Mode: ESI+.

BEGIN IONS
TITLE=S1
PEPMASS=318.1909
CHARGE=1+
318.1905 999 C15H28NO6+ (precursor)
201.1231 485
115.0752 467 C6H11O2+
86.0964 319 C5H12N+
97.0647 238 C6H9O+
85.0284 231 C4H5O2+
69.0701 229 C5H9+
157.0859 203 C8H13O3+ loss of C7H15NO3
60.0812 167 C3H10N+
71.0494 139 C4H7O+
227.0889 133
139.0751 105 C8H11O2+ loss of C7H17NO4
241.1070 64 C12H17O5+ loss of C3H11NO
100.0755 61 C5H10NO+
144.1016 61 C7H14NO2+ loss of C8H14O4
229.1178 57
259.1175 56 C12H19O6+ loss of C3H9N
93.0699 51 C7H9+
155.1177 43
162.0218 38
114.0659 29
184.0965 26 C9H14NO3+ loss of C6H14O3
END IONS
Lipid: CAR 8:1;O2 (C15H27NO6, [M+H]+). RT = 0.6 min

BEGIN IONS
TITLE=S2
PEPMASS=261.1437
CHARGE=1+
86.0964 999 C5H12N+ loss of C6H9NO5
132.1018 570 C6H14NO2+ loss of C5H7NO3
84.0444 339 C4H6NO+ loss of C7H15NO4
198.1122 154 C10H16NO3+ loss of CH5NO2
130.0498 146 C5H8NO3+ loss of C6H13NO2
98.0599 129
76.0758 110
244.1176 106 C11H18NO5+ loss of NH3
261.1450 96 C11H21N2O5+ (precursor)
170.1175 44 C9H16NO2+ loss of C2H5NO3
69.0701 42
182.0811 30
122.0268 25
87.0995 25
133.1054 20
108.0442 18
61.0399 17
102.0547 17 C4H8NO2+ loss of C7H13NO3
85.0284 16
164.0376 14
56.0499 11 C3H6N+
END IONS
gamma-Glutamylleucine, C11H20N2O5, [M+H]+, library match (level 2). SMILES C(=O)(O)C(CC(C)C)NC(=O)CCC(N)C(=O)O No standard was run, so an isomer is possible. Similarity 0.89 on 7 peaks. RT = 0.7 min

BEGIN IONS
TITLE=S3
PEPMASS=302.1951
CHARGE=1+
85.0284 999 C4H5O2+
302.1954 483 C15H28NO5+ (precursor)
95.0854 210 C7H11+
123.0803 199 C8H11O+ loss of C7H17NO4
60.0811 173 C3H10N+
81.0699 114 C6H9+
103.0388 107 C4H7O3+ loss of C11H21NO2
141.0908 94 C8H13O2+ loss of C7H15NO3
113.0595 85 C6H9O2+ loss of C9H19NO3
57.0339 48 C3H5O+
225.1119 46 C12H17O4+ loss of C3H11NO
197.0806 46
144.1018 41 C7H14NO2+ loss of C8H14O3
243.0861 37
71.0493 32
102.0912 28
228.1019 27
159.0652 24
86.0317 22
141.0545 21
225.0768 21
99.0802 20
END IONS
Lipid: CAR 8:1;O (C15H27NO5, [M+H]+). The places of the oxygens and of any double bond are not determined. RT = 0.7 min

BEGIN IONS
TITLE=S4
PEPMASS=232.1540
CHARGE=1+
85.0284 999 C4H5O2+ loss of C7H17NO2
232.1541 315 C11H22NO4+ (precursor)
173.0807 178 C8H13O4+ loss of C3H9N
60.0811 90 C3H10N+ loss of C8H12O4
144.1017 23
86.0317 20
END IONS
Lipid: CAR 4:0 (C11H21NO4, [M+H]+). RT = 0.5 min

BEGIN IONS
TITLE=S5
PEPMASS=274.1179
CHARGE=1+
110.0712 999 C5H8N3+ histidine immonium
156.0767 505 C6H10N3O2+ (*NC(Cc1cnc[nH]1)C(=O)O)
228.1130 204 C13H14N3O+ loss of CH2O2
274.1180 184 C14H16N3O3+ (precursor)
91.0541 87 C7H7+ benzyl/tropylium
198.0910 86
113.0596 63
85.0284 43
256.1075 36 C14H14N3O2+ loss of H2O
95.0603 35 C5H7N2+ loss of C9H9NO3
76.0758 33
185.1282 25
111.0745 24
84.0808 24
183.0673 23
199.0945 21
83.0604 19 C4H7N2+ (*Cc1cnc[nH]1)
167.1178 18
72.0810 17
157.0808 15
61.0400 14
142.9389 14
END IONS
C14H15N3O3, [M+H]+, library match (level 2). SMILES O=C(O)C(Cc1cnc[nH]1)NC(=O)Cc1ccccc1. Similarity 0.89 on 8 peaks. RT = 0.7 min

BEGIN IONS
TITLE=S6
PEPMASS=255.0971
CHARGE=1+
130.0497 999 C5H8NO3+ loss of C6H7NO2
109.0283 524 C6H5O2+ loss of C5H10N2O3
84.0444 382 C4H6NO+ loss of C7H9NO4
126.0548 190 C6H8NO2+ loss of C5H7NO3
81.0335 131 C5H5O+ loss of C6H10N2O4
85.0284 92 C4H5O2+ loss of C7H10N2O3
129.0656 72 C5H9N2O2+ loss of C6H6O3
174.0524 65
147.0762 55 C5H11N2O3+ loss of C6H4O2
238.0706 42 C11H12NO5+ loss of NH3
101.0708 32 C4H9N2O+ loss of C7H6O4
84.0808 31
195.0625 27
131.0531 26
148.1121 23
83.0604 21 C4H7N2+ loss of C7H8O5
237.0884 21
140.0162 21
195.1120 21
175.1229 21
209.0916 18 C10H13N2O3+ loss of CH2O2
112.0368 18
END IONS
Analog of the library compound (CC=CC=CC(=O)NC(CCC(N)=O)C(=O)O); mass difference +13.9793, +O -H2. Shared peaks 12, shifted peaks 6. Formula C11H14N2O5, [M+H]+. Most simply CH2 oxidized to a carbonyl, position undetermined. The formula is firmer than the structure. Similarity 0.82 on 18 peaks. RT = 0.6 min

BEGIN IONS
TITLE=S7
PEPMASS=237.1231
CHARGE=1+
148.1119 999 C10H14N+ loss of C2H3NO3
175.1228 977 C11H15N2+ loss of CH2O3
158.0963 212 C11H12N+ loss of CH5NO3
84.0808 173 C5H10N+ loss of C7H7NO3
94.0650 121 C6H8N+ loss of C6H9NO3
127.0752 98 C7H11O2+ loss of C5H6N2O
192.1018 95 C11H14NO2+ loss of CH3NO
61.0400 91
237.1234 86 C12H17N2O3+ (precursor)
176.1069 79 C11H14NO+ loss of CH3NO2
146.0962 66 C10H12N+ loss of C2H5NO3
120.0807 60 C8H10N+ loss of C4H7NO3
219.1128 60 C12H15N2O2+ loss of H2O
109.0646 55 C7H9O+ loss of C5H8N2O2
163.1228 55 C10H15N2+ loss of C2H2O3
176.1265 51
82.0652 50 C5H8N+ loss of C7H9NO3
149.1160 49
81.0699 46 C6H9+ loss of C6H8N2O3
130.0498 44 C5H8NO3+ loss of C7H9N
84.0443 43 C4H6NO+ loss of C8H11NO2
145.0859 43 C7H13O3+ loss of C5H4N2
END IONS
Ion formula C12H17N2O3+; adduct and structure open. RT = 0.6 min.
Structure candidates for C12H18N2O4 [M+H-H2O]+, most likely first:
- pyrraline, NC(CCCCn1c(C=O)ccc1CO)C(=O)O 25%
- something else 75%

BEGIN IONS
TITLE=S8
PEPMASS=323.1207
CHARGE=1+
323.1209 999 C13H20N2NaO6+ (precursor)
306.0941 237 C13H17NNaO6+ loss of NH3
152.0317 121 C5H7NNaO3+ loss of C8H13NO3
195.0627 97 C8H12NaO4+ loss of C5H8N2O2
151.0478 81 C5H8N2NaO2+ loss of C8H12O4
278.0989 72 C12H17NNaO5+ loss of CH3NO
169.0583 68 C5H10N2NaO3+ loss of C8H10O3
123.0528 59 C4H8N2NaO+
176.0682 50 C8H11NNaO2+ loss of C5H9NO4
70.0652 46 C4H8N+
61.0400 37
116.0707 36 C5H10NO2+
114.0660 35
182.0813 33 C9H12NO3+ loss of C4H8NNaO3
181.0970 21 C9H13N2O2+ loss of C4H7NaO4
155.0158 19
84.0443 15 C4H6NO+
88.0393 15 C3H6NO2+
209.0921 14 C10H13N2O3+ loss of C3H7NaO3
307.0973 14
130.0497 8
221.1280 8
END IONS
C13H20N2NaO6+; most likely C13H20N2O6 as [M+Na]+. No structure assigned. RT = 0.7 min

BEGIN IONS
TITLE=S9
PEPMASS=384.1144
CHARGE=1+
252.0723 999 C9H10N5O4+ (*n1cnc2c(NC(CC(=O)O)C(=O)O)ncnc21)
384.1141 146 C14H18N5O8+ (precursor)
136.0616 118 C5H6N5+ protonated adenine
162.0772 97 C7H8N5+
234.0617 86
114.0661 67
206.0670 55 C8H8N5O2+ loss of C6H10O6
192.0513 49 C7H6N5O2+ loss of C7H12O6
253.0740 47
156.0767 46
188.0562 41
110.0711 21
225.0981 20
137.0660 20
164.0816 19
366.1770 15
85.0285 12 C4H5O2+
57.0338 12 C3H5O+
END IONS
[M+H]+, C14H17N5O8, C1(n2cnc3c(NC(CC(=O)O)C(=O)O)ncnc32)OC(CO)C(O)C1O, S-N6-succinyladenosine [level 2]. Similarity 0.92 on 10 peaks. RT = 0.6 min

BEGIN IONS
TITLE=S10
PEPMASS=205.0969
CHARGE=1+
188.0704 999 C11H10NO2+ loss of NH3
146.0598 905 C9H8NO+ loss of C2H5NO
144.0807 148 C10H10N+ loss of CH3NO2
118.0649 108 C8H8N+ loss of C3H5NO2
159.0915 98 C10H11N2+ loss of CH2O2
170.0598 56 C11H8NO+ loss of H2O + NH3
132.0806 55 C9H10N+ loss of C2H3NO2
189.0738 55
129.0544 42
147.0633 37
163.0024 26
205.0970 21 C11H13N2O2+ (precursor)
84.9597 20
142.0650 14 C10H8N+ loss of CH5NO2
160.0757 13 C10H10NO+ loss of CH3NO
74.0238 11 C2H4NO2+ loss of C9H9N
130.0650 11 C9H8N+ loss of C2H5NO2
143.0727 10
END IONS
[M+H]+ of Tryptophan (C11H12N2O2); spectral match. NC(Cc1c[nH]c2ccccc12)C(=O)O The isomer O=C(O)CNCc1c[nH]c2ccccc12 fits about as well. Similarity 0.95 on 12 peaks. RT = 0.8 min

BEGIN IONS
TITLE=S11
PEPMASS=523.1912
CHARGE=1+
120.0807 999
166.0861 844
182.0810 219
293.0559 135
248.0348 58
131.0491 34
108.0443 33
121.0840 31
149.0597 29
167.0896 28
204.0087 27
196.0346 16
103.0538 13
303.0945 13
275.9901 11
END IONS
No confident match or formula. RT = 0.5 min

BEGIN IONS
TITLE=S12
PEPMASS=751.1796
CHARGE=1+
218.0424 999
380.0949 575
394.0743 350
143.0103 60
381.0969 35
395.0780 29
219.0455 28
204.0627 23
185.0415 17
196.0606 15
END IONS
Unknown. RT = 0.8 min

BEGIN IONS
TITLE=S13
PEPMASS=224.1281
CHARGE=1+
178.1221 999 C11H16NO+ loss of CH2O2
178.0985 855 C11H14O2+•
160.1120 824 C11H14N+ loss of CH2O2 + H2O
120.0807 699 C8H10N+ loss of C4H8O3
224.1284 677 C12H18NO3+ (precursor)
123.0803 445 C8H11O+ loss of C4H7NO2
95.0854 419 C7H11+ loss of C5H7NO3
206.1172 401 C12H16NO2+ loss of H2O
58.0655 398 C3H8N+ loss of C9H10O3
114.0662 369
81.0700 353 C6H9+ loss of C6H9NO3
122.0964 310 C8H12N+ loss of C4H6O3
61.0400 258
94.0648 252 C6H8N+ loss of C6H10O3
180.1014 226
136.0757 225 C8H10NO+ loss of C4H8O2
105.0697 193 C8H9+ loss of C4H9NO3
165.0542 189 C9H9O3+ loss of C3H9N
123.0438 186 C7H7O2+ loss of C5H11NO
178.0856 185 C10H12NO2+ loss of C2H6O
116.0704 168 C5H10NO2+ loss of C7H8O
141.0904 164 C8H13O2+ loss of C4H5NO
END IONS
Ion formula C12H18NO3+; adduct and structure open. RT = 0.7 min

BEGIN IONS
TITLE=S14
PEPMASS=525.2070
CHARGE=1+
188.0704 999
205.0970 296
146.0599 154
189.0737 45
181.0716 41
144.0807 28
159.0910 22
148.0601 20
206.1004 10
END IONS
Not annotated. RT = 0.9 min

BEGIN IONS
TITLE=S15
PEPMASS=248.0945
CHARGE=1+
231.0683 999 C10H15O4S+ loss of NH3
107.0490 982 C7H7O+ loss of C3H11NO3S
171.0650 706 C8H11O4+ loss of C2H7NS
86.0964 630
135.0439 589 C8H7O2+ loss of C2H11NO2S
201.1230 363
153.0544 355 C8H9O3+ loss of C2H9NOS
132.1017 259
83.0491 215 C5H7O+ loss of C5H11NO3S
125.0595 185 C7H9O2+ loss of C3H9NO2S
79.0543 181 C6H7+ loss of C4H11NO4S
70.0290 143
95.0490 117 C6H7O+ loss of C4H11NO3S
109.0283 115 C6H5O2+ loss of C4H13NO2S
248.0939 111 C10H18NO4S+ (precursor)
88.0392 102
129.0544 96 C6H9O3+ loss of C4H9NOS
74.0238 94
111.0439 89 C6H7O2+ loss of C4H11NO2S
61.0400 87
143.0159 86 C6H7O2S+ loss of C4H11NO2
202.1261 72
END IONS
Ion formula C10H18NO4S+; adduct and structure open. RT = 0.8 min

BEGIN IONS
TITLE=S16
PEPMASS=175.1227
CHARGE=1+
175.1229 999 C11H15N2+ (precursor)
148.1120 394 C10H14N+ loss of HCN
84.0808 134 C5H10N+ loss of C6H5N
158.0964 133 C11H12N+ loss of NH3
130.0651 109 C9H8N+ loss of C2H7N
130.0862 101
81.0336 91
89.9636 78
94.0651 67 C6H8N+ loss of C5H7N
61.0400 56
101.0055 42
116.0705 28
130.1227 25
115.0753 23
86.0965 22 C5H12N+ loss of C6H3N
149.1153 21
87.0443 21
69.0701 21 C5H9+ loss of C6H6N2
100.0756 20
70.0654 19 C4H8N+ loss of C7H7N
132.0806 19 C9H10N+ loss of C2H5N
134.0964 18 C9H12N+ loss of C2H3N
END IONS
Ion formula C11H15N2+; adduct and structure open. May be an in-source fragment. RT = 0.7 min

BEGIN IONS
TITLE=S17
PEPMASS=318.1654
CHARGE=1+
159.0763 999 C6H11N2O3+ loss of C7H13NO3
86.0964 584 C5H12N+
132.1017 358 C6H14NO2+ loss of C7H10N2O4
187.0712 339 C7H11N2O4+ loss of C6H13NO2
115.0753 258 C6H11O2+
198.0872 235 C8H12N3O3+ loss of C5H12O3
141.0543 161 C7H9O3+ loss of C6H15N3O3
97.0647 143 C6H9O+
121.0647 140 C8H9O+ loss of C5H15N3O5
142.0491 132 C6H8NO3+ loss of C7H16N2O3
85.0284 130 C4H5O2+
110.0713 128 C5H8N3+
201.1231 112 C9H17N2O3+ loss of C4H7NO3
141.0656 95 C6H9N2O2+ loss of C7H15NO4
60.0811 92 C3H10N+
69.0701 87 C5H9+
152.0817 76 C7H10N3O+ loss of C6H14O5
113.0706 61 C5H9N2O+
156.0764 55 C6H10N3O2+ loss of C7H14O4
157.0857 51 C8H13O3+ loss of C5H11N3O3
61.0400 50
203.1393 49 C9H19N2O3+ loss of C4H5NO3
END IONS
C13H24N3O6+; most likely C13H23N3O6 as [M+H]+. No structure assigned. RT = 0.7 min

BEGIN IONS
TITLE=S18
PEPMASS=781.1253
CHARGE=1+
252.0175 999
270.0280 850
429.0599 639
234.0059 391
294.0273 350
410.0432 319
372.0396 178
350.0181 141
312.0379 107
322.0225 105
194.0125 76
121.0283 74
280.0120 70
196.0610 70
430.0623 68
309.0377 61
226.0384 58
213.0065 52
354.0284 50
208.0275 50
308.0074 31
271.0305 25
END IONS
No confident match or formula. RT = 0.9 min

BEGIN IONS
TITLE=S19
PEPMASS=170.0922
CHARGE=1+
170.0927 999 C7H12N3O2+ (precursor)
109.0759 706 C6H9N2+ loss of CH3NO2
124.0869 609 C6H10N3+ loss of CH2O2
96.0681 473
152.0705 348
124.0758 310
95.0127 292 C5H3O2+ loss of C2H9N3
126.1024 263 C6H12N3+ loss of CO2
107.0490 169
100.0755 165 C5H10NO+ loss of C2H2N2O
111.0440 155 C6H7O2+ loss of CH5N3
110.0599 152 C6H8NO+ loss of CH4N2O
79.0543 151 C6H7+ loss of CH5N3O2
135.0439 150
97.0760 150 C5H9N2+ loss of C2H3NO2
125.0709 128 C6H9N2O+ loss of CH3NO
125.0598 119
81.0699 113 C6H9+ loss of CH3N3O2
124.0392 110 C6H6NO2+ loss of CH6N2
151.0862 101
111.0997 92
70.0653 85 C4H8N+ loss of C3H4N2O2
END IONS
C7H12N3O2+; most likely C7H11N3O2 as [M+H]+. No structure assigned. RT = 0.8 min.
Structure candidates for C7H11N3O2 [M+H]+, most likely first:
- 3-methylhistidine, Cn1cncc1CC(N)C(=O)O 43%
- 1-Methyl-L-histidine, Cn1cnc(CC(N)C(=O)O)c1 11%
- something else 46%

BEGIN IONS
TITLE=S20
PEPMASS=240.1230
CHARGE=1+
123.0439 999 C7H7O2+ loss of C5H11NO2
223.0960 808 C12H15O4+ loss of NH3
194.1176 660 C11H16NO2+ loss of CH2O2
165.0546 512 C9H9O3+ loss of C3H9NO
159.0805 295 C11H11O+ loss of CH7NO3
105.0333 264 C7H5O+ loss of C5H13NO3
152.1068 257 C9H14NO+ loss of C3H4O3
91.0542 256 C7H7+ loss of C5H11NO4
176.1067 217 C11H14NO+ loss of CH2O2 + H2O
205.0856 209 C12H13O3+ loss of H2O + NH3
240.1216 208 C12H18NO4+ (precursor)
147.0440 191 C9H7O2+ loss of C3H11NO2
119.0490 191 C8H7O+ loss of C4H11NO3
109.0648 189 C7H9O+ loss of C5H9NO3
177.0907 179 C11H13O2+ loss of CH5NO2
84.0808 171 C5H10N+ loss of C7H8O4
88.0757 163 C4H10NO+ loss of C8H8O3
70.0654 151 C4H8N+ loss of C8H10O4
163.0752 150 C10H11O2+ loss of C2H7NO2
173.0630 148
180.0650 112 C9H10NO3+ loss of C3H8O
134.0600 105 C8H8NO+ loss of C4H10O3
END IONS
Ion formula C12H18NO4+; adduct and structure open. Likely class: Carboxylic acids and derivatives. RT = 0.7 min

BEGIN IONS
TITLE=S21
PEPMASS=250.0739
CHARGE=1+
129.0545 999 C6H9O3+ loss of C3H7NO2S
61.0400 913
144.0477 883 C6H10NOS+ loss of C3H6O4
76.0217 625 C2H6NS+ loss of C7H10O5
204.0687 528 C8H14NO3S+ loss of CH2O2
119.0161 502 C4H7O2S+ loss of C5H9NO3
118.0320 470 C4H8NOS+ loss of C5H8O4
107.0490 462 C7H7O+ loss of C2H9NO4S
171.0650 457 C8H11O4+ loss of CH5NOS
162.0582 344 C6H12NO2S+ loss of C3H4O3
168.0476 337 C8H10NOS+ loss of CH6O4
232.0723 320
191.0369 296 C7H11O4S+ loss of C2H5NO
172.0686 285
135.0438 260 C8H7O2+ loss of CH9NO3S
186.0580 253 C8H12NO2S+ loss of CH2O2 + H2O
69.0337 252 C4H5O+ loss of C5H11NO4S
146.0269 245 C5H8NO2S+ loss of C4H8O3
108.0523 237
233.0636 215
111.0440 210 C6H7O2+ loss of C3H9NO3S
84.0443 186 C4H6NO+ loss of C5H10O4S
END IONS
C9H16NO5S+; most likely C9H15NO5S as [M+H]+. No structure assigned. RT = 0.7 min.
Structure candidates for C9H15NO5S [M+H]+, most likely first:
- CC(=O)NC(CSCC(C)C(=O)O)C(=O)O 15%
- 3-[(2R)-2-acetamido-2-carboxyethyl]sulfanylbutanoic acid, CC(=O)NC(CSC(C)CC(=O)O)C(=O)O 10%
- something else 75%

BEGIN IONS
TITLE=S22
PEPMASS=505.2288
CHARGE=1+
172.0967 999 C8H14NO3+
137.0596 750 C8H9O2+
130.0498 666 C5H8NO3+
84.0444 627 C4H6NO+
301.1383 551 C13H21N2O6+
188.0705 547 C11H10NO2+
129.0657 421 C5H9N2O2+
283.1282 381 C13H19N2O5+
154.0862 347 C8H12NO2+
265.1177 304 C13H17N2O4+
147.0764 263 C5H11N2O3+
155.0703 203 C8H11O3+
238.1072 203 C12H16NO4+
127.0748 198 C7H11O2+
109.0649 189 C7H9O+
101.0707 187 C4H9N2O+
284.1115 168
256.1182 118 C12H18NO5+
205.0972 108 C11H13N2O2+
81.0700 93 C6H9+
173.0805 92 C8H13O4+
126.0912 89 C7H12NO+
END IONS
C24H33N4O8+; most likely C24H32N4O8 as [M+H]+. No structure assigned. RT = 0.8 min

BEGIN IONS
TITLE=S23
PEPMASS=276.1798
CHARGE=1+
85.0284 999 C4H5O2+ loss of C9H21NO3
276.1799 568 C13H26NO5+ (precursor)
60.0812 128 C3H10N+
145.0494 115 C6H9O4+ loss of C7H17NO
103.0389 89 C4H7O3+ loss of C9H19NO2
217.1069 88 C10H17O5+ loss of C3H9N
115.0753 82 C6H11O2+ loss of C7H15NO3
69.0701 79 C5H9+
97.0647 41 C6H9O+ loss of C7H17NO4
144.1018 39
199.0963 32
110.0711 23
137.0596 20
231.1128 20
86.0316 18
73.0650 16
72.0809 13
130.0497 12
111.0744 11
84.0808 11
61.0400 10
156.0768 10
END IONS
[M+H]+ of CAR 6:0;O, C13H25NO5 (rule-based lipid annotation). RT = 0.8 min

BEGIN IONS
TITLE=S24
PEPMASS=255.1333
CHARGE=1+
175.1228 999 C11H15N2+ loss of CH4O4
148.1119 889 C10H14N+ loss of C2H5NO4
130.0497 359 C5H8NO3+ loss of C7H11NO
109.0283 189 C6H5O2+ loss of C6H14N2O2
158.0963 178 C11H12N+ loss of CH7NO4
84.0444 150 C4H6NO+ loss of C8H13NO3
84.0807 131 C5H10N+ loss of C7H9NO4
94.0650 93 C6H8N+ loss of C6H11NO4
176.1067 75 C11H14NO+ loss of CH5NO3
126.0548 64 C6H8NO2+ loss of C6H11NO2
237.1230 55 C12H17N2O3+ loss of H2O
81.0335 51 C5H5O+ loss of C7H14N2O3
176.1259 51
219.1129 50 C12H15N2O2+ loss of 2 H2O
149.1154 50
72.0810 43 C4H10N+ loss of C8H9NO4
163.1228 40 C10H15N2+ loss of C2H4O4
82.0652 38
120.0807 32
134.0962 31
96.0806 28
146.0962 27
END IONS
C12H19N2O4+; most likely C12H18N2O4 as [M+H]+. No structure assigned. RT = 0.6 min.
Structure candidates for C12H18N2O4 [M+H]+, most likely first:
- pyrraline, NC(CCCCn1c(C=O)ccc1CO)C(=O)O 21%
- CCC=CC=CC(=O)NC(CCC(N)=O)C(=O)O (in silico) 3%
- something else 76%

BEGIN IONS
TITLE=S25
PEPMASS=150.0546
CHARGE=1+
132.0443 999 C8H6NO+ loss of H2O
86.0600 391
98.0236 126 C4H4NO2+ loss of C4H4
150.0552 85 C8H8NO2+ (precursor)
121.0284 63 C7H5O2+ loss of CH3N
141.0544 43
91.0542 41 C7H7+ loss of CHNO2
133.0479 38
119.0490 36
89.0184 35
61.0400 29
95.0489 27
90.0372 24
105.0699 24
72.0444 23
123.0552 22
80.0496 22
104.0496 20
67.0545 20
133.0323 19
134.0966 19
93.0695 19
END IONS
Ion formula C8H8NO2+; adduct and structure open. RT = 0.9 min

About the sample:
Source: Homo sapiens
Instrument: Q Exactive
Clinical group: type 1 diabetes, overweight
Material: urine
Method: C18 RP-UHPLC, positive mode, Q Exactive
Data set: IIN - Seed Urine Data
